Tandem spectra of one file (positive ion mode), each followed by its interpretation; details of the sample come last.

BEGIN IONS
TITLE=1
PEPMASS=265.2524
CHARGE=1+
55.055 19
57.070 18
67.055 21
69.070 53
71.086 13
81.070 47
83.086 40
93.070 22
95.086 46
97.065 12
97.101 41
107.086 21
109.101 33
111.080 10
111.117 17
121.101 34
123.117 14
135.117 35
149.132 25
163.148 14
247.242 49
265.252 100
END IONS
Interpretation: The ion is C18H33O+. (p = 1.00). tR 478 s.
Peaks:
55.055 C4H7+
57.070 C4H9+
67.055 C5H7+
69.070 C5H9+
71.086 C5H11+
81.070 C6H9+
83.086 C6H11+
93.070 C7H9+
95.086 C7H11+
97.065 C6H9O+
97.101 C7H13+
107.086 C8H11+
109.101 C8H13+
111.080 C7H11O+
111.117 C8H15+
121.101 C9H13+
123.117 C9H15+
135.117 C10H15+
149.132 C11H17+
163.148 C12H19+
247.242 C18H31+
265.252 C18H33O+ precursor

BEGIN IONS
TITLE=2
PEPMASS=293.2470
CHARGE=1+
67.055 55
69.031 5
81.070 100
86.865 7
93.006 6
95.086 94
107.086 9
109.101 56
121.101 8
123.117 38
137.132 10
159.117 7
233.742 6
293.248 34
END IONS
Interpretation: The ion is C19H33O2+. Class: Fatty Acyls. (p = 1.00). tR 510 s.
Peaks:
67.055 C5H7+
81.070 C6H9+
95.086 C7H11+
107.086 C8H11+
109.101 C8H13+
121.101 C9H13+
123.117 C9H15+
137.132 C10H17+
159.117 C12H15+
293.248 C19H33O2+ precursor

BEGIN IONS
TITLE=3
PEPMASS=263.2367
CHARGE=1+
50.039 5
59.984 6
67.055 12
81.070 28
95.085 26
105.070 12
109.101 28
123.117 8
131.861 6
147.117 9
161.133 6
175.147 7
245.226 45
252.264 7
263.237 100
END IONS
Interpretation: The ion is C18H31O+. (p = 1.00). tR 532 s.
Peaks:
67.055 C5H7+
81.070 C6H9+
95.085 C7H11+
105.070 C8H9+
109.101 C8H13+
123.117 C9H15+
147.117 C11H15+
161.133 C12H17+
175.147 C13H19+
245.226 C18H29+
263.237 C18H31O+ precursor

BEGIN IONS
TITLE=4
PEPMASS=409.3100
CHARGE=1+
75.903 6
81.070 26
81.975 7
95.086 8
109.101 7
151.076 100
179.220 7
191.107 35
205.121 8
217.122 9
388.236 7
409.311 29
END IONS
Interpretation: The ion is C28H41O2+. Class: Prenol lipids. (p = 0.99). tR 548 s.
Peaks:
81.070 C6H9+
95.086 C7H11+
109.101 C8H13+
151.076 C9H11O2+
191.107 C12H15O2+
217.122 C14H17O2+
409.311 C28H41O2+ precursor

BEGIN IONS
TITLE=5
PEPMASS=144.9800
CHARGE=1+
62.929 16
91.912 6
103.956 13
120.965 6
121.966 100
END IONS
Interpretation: Not annotated. tR 610 s.

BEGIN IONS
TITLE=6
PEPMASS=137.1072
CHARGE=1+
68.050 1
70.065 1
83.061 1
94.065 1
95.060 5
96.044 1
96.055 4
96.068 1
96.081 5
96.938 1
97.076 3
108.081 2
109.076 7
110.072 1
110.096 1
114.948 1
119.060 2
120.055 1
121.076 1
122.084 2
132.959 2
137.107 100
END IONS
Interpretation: The ion is C8H13N2+. (p = 0.90). tR 707 s.
Peaks:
68.050 C4H6N+
70.065 C4H8N+
83.061 C4H7N2+
94.065 C6H8N+
95.060 C5H7N2+
96.081 C6H10N+
97.076 C5H9N2+
108.081 C7H10N+
109.076 C6H9N2+
110.096 C7H12N+
121.076 C7H9N2+
122.084 C7H10N2+•
137.107 C8H13N2+ precursor

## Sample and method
Organism or sample type: Mus musculus
Instrument: Q Exactive
Study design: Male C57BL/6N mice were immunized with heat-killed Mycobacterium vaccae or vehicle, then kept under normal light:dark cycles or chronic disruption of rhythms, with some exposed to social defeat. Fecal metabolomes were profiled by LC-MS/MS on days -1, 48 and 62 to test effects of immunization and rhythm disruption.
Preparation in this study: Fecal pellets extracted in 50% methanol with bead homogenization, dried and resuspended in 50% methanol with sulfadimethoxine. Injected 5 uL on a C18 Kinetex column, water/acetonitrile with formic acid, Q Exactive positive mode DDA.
Sample metadata: latitude and longitude as deposited: 40.10 N, 107.25 W; time: day -1; social defeat: SHC; strain: C57BL/6N; material: feces; treatment: heat-killed Mycobacterium vaccae immunization (vs vehicle); setting: chronic disruption of rhythms; method: C18 reverse phase, positive mode, Q Exactive
Title: ONR Primary - Stool
